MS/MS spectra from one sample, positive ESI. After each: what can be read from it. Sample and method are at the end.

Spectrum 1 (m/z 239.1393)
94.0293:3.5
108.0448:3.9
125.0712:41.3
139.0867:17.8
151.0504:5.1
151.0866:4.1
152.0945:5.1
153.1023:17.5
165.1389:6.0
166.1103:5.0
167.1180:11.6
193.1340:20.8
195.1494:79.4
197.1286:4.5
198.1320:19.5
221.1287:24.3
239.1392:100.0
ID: Ion formula probably C12H19N2O3+. (p = 0.68). tR 4.2 min.
Peaks:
  94.0293 = C5H4NO+
  108.0448 = C6H6NO+
  125.0712 = C6H9N2O+
  139.0867 = C7H11N2O+
  151.0504 = C7H7N2O2+ loss of C5H12O
  151.0866 = C8H11N2O+ loss of C4H8O2
  153.1023 = C8H13N2O+ loss of C4H6O2
  165.1389 = C10H17N2+ loss of C2H2O3
  167.1180 = C9H15N2O+ loss of C3H4O2
  193.1340 = C11H17N2O+ loss of CH2O2
  195.1494 = C11H19N2O+ loss of CO2
  197.1286 = C10H17N2O2+ loss of C2H2O
  221.1287 = C12H17N2O2+ loss of H2O
  239.1392 = precursor

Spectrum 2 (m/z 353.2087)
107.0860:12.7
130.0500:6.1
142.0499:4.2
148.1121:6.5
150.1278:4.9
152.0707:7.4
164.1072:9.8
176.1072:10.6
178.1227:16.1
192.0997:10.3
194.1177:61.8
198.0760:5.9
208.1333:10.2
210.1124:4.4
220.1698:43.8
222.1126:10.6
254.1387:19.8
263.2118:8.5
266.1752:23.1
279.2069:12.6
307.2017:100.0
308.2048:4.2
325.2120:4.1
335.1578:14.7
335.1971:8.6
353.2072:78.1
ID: C18H29N2O5+; most likely C18H28N2O5 as [M+H]+. No structure assigned. Class: Carboxylic acids and derivatives. (p = 0.93). tR 4.2 min.
Peaks:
  107.0860 = C8H11+
  130.0500 = C5H8NO3+
  142.0499 = C6H8NO3+
  148.1121 = C10H14N+
  150.1278 = C10H16N+
  152.0707 = C8H10NO2+
  164.1072 = C10H14NO+
  176.1072 = C11H14NO+
  178.1227 = C11H16NO+
  194.1177 = C11H16NO2+
  198.0760 = C9H12NO4+
  208.1333 = C12H18NO2+
  210.1124 = C11H16NO3+
  220.1698 = C14H22NO+
  222.1126 = C12H16NO3+
  254.1387 = C13H20NO4+ loss of C5H9NO
  263.2118 = C16H27N2O+ loss of C2H2O4
  266.1752 = C15H24NO3+ loss of C3H5NO2
  279.2069 = C16H27N2O2+ loss of C2H2O3
  307.2017 = C17H27N2O3+ loss of CH2O2
  325.2120 = C17H29N2O4+ loss of CO
  335.1971 = C18H27N2O4+ loss of H2O
  353.2072 = precursor

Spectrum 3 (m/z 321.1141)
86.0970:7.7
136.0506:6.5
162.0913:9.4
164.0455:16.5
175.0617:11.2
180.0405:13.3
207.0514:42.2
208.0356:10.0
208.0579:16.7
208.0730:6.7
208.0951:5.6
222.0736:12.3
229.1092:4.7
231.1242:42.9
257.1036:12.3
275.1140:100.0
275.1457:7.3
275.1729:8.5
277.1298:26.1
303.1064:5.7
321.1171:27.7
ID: Unassigned. tR 4.2 min.

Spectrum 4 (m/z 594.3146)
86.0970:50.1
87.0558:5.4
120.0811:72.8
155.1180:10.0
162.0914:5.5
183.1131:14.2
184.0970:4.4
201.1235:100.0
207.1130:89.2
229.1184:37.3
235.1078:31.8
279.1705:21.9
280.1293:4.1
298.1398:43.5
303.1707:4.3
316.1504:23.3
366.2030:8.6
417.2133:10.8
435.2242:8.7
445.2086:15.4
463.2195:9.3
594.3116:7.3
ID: C28H44N5O9+; most likely C28H43N5O9 as [M+H]+. No structure assigned. Class: Polypeptides. (p = 0.97). tR 4.2 min.
Peaks:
  86.0970 = C5H12N+
  87.0558 = C3H7N2O+
  120.0811 = C8H10N+
  155.1180 = C8H15N2O+
  162.0914 = C10H12NO+
  183.1131 = C9H15N2O2+
  184.0970 = C9H14NO3+
  201.1235 = C9H17N2O3+
  207.1130 = C11H15N2O2+
  229.1184 = C10H17N2O4+
  235.1078 = C12H15N2O3+
  279.1705 = C15H23N2O3+
  280.1293 = C13H18N3O4+
  298.1398 = C13H20N3O5+
  303.1707 = C17H23N2O3+
  316.1504 = C13H22N3O6+
  366.2030 = C18H28N3O5+
  435.2242 = C21H31N4O6+
  445.2086 = C22H29N4O6+
  463.2195 = C22H31N4O7+
  594.3116 = precursor

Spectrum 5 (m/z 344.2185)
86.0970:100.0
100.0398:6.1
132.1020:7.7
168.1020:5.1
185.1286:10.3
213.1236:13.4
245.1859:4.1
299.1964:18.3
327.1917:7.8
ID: C16H30N3O5+; most likely C16H29N3O5 as [M+H]+. No structure assigned. Class: Carboxylic acids and derivatives. (p = 0.85). tR 4.3 min.
Peaks:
  86.0970 = C5H12N+
  100.0398 = C4H6NO2+
  132.1020 = C6H14NO2+
  168.1020 = C9H14NO2+
  185.1286 = C9H17N2O2+
  213.1236 = C10H17N2O3+
  245.1859 = C12H25N2O3+ loss of C4H5NO2
  299.1964 = C15H27N2O4+ loss of CH3NO
  327.1917 = C16H27N2O5+ loss of NH3

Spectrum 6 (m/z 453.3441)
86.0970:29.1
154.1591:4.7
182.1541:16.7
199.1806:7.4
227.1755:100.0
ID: Ion formula C24H45N4O4+; adduct and structure open. Class: Carboxylic acids and derivatives. (p = 0.99). tR 4.3 min.
Peaks:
  86.0970 = C5H12N+
  154.1591 = C10H20N+
  182.1541 = C11H20NO+
  199.1806 = C11H23N2O+
  227.1755 = C12H23N2O2+

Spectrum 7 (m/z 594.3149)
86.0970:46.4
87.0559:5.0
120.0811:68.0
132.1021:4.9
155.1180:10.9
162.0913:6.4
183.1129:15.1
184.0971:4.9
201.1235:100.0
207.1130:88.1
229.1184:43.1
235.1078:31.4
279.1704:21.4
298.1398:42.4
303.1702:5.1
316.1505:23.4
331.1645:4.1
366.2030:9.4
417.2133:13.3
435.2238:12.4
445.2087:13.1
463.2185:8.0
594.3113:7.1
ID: C28H44N5O9+; most likely C28H43N5O9 as [M+H]+. No structure assigned. Class: Polypeptides. (p = 0.97). tR 4.3 min.
Peaks:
  86.0970 = C5H12N+
  87.0559 = C3H7N2O+
  120.0811 = C8H10N+
  132.1021 = C6H14NO2+
  155.1180 = C8H15N2O+
  162.0913 = C10H12NO+
  183.1129 = C9H15N2O2+
  184.0971 = C9H14NO3+
  201.1235 = C9H17N2O3+
  207.1130 = C11H15N2O2+
  229.1184 = C10H17N2O4+
  235.1078 = C12H15N2O3+
  279.1704 = C15H23N2O3+
  298.1398 = C13H20N3O5+
  303.1702 = C17H23N2O3+
  316.1505 = C13H22N3O6+
  331.1645 = C18H23N2O4+
  366.2030 = C18H28N3O5+
  435.2238 = C21H31N4O6+
  445.2087 = C22H29N4O6+
  463.2185 = C22H31N4O7+
  594.3113 = precursor

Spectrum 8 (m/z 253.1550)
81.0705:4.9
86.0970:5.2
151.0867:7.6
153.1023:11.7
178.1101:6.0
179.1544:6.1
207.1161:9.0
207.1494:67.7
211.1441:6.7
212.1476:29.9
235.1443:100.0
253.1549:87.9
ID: Ion formula C13H21N2O3+; adduct and structure open. (p = 0.99). tR 4.4 min.
Peaks:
  81.0705 = C6H9+
  86.0970 = C5H12N+
  151.0867 = C8H11N2O+
  153.1023 = C8H13N2O+
  179.1544 = C11H19N2+ loss of C2H2O3
  207.1494 = C12H19N2O+ loss of CH2O2
  211.1441 = C11H19N2O2+ loss of C2H2O
  235.1443 = C13H19N2O2+ loss of H2O
  253.1549 = precursor

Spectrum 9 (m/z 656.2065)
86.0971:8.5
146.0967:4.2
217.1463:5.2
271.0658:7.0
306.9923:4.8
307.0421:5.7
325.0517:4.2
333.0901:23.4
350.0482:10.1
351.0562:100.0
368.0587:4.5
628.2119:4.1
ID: Unassigned. tR 4.4 min.

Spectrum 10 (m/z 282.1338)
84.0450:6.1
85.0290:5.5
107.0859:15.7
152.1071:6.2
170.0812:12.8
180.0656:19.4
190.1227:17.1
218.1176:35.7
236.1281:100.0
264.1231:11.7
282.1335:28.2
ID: C14H20NO5+; most likely C14H19NO5 as [M+H]+. No structure assigned. Class: Carboxylic acids and derivatives. (p = 0.76). tR 4.4 min.
Peaks:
  84.0450 = C4H6NO+
  85.0290 = C4H5O2+
  107.0859 = C8H11+
  152.1071 = C9H14NO+
  170.0812 = C8H12NO3+
  180.0656 = C9H10NO3+
  190.1227 = C12H16NO+ loss of C2H4O4
  218.1176 = C13H16NO2+ loss of CH2O2 + H2O
  236.1281 = C13H18NO3+ loss of CH2O2
  264.1231 = C14H18NO4+ loss of H2O
  282.1335 = precursor

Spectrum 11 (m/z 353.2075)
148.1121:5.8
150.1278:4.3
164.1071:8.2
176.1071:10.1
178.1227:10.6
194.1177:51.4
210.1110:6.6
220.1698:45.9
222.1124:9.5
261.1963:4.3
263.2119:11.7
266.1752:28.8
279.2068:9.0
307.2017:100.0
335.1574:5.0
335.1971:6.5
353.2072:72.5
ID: C18H29N2O5+; most likely C18H28N2O5 as [M+H]+. No structure assigned. Class: Carboxylic acids and derivatives. (p = 0.93). tR 4.5 min.
Peaks:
  148.1121 = C10H14N+
  150.1278 = C10H16N+
  164.1071 = C10H14NO+
  176.1071 = C11H14NO+
  178.1227 = C11H16NO+
  194.1177 = C11H16NO2+
  220.1698 = C14H22NO+
  222.1124 = C12H16NO3+
  261.1963 = C16H25N2O+ loss of C2H4O4
  263.2119 = C16H27N2O+ loss of C2H2O4
  266.1752 = C15H24NO3+ loss of C3H5NO2
  279.2068 = C16H27N2O2+ loss of C2H2O3
  307.2017 = C17H27N2O3+ loss of CH2O2
  335.1971 = C18H27N2O4+ loss of H2O
  353.2072 = precursor

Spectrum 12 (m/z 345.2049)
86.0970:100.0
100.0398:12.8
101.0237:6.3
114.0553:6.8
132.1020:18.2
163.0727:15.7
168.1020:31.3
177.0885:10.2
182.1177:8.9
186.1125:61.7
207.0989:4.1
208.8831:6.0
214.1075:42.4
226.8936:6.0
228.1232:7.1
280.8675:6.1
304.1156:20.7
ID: C16H29N2O6+; most likely C16H28N2O6 as [M+H]+. No structure assigned. Class: Carboxylic acids and derivatives. (p = 0.96). tR 4.5 min.
Peaks:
  86.0970 = C5H12N+
  100.0398 = C4H6NO2+
  101.0237 = C4H5O3+
  114.0553 = C5H8NO2+
  132.1020 = C6H14NO2+
  168.1020 = C9H14NO2+
  182.1177 = C10H16NO2+
  186.1125 = C9H16NO3+
  214.1075 = C10H16NO4+
  228.1232 = C11H18NO4+

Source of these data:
Organism: Alteromonas
Instrument: Q Exactive
Genotype: wild type
Method: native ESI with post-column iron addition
Extract: PPL SPE, not acidified
Medium: iron-supplemented medium
Dataset: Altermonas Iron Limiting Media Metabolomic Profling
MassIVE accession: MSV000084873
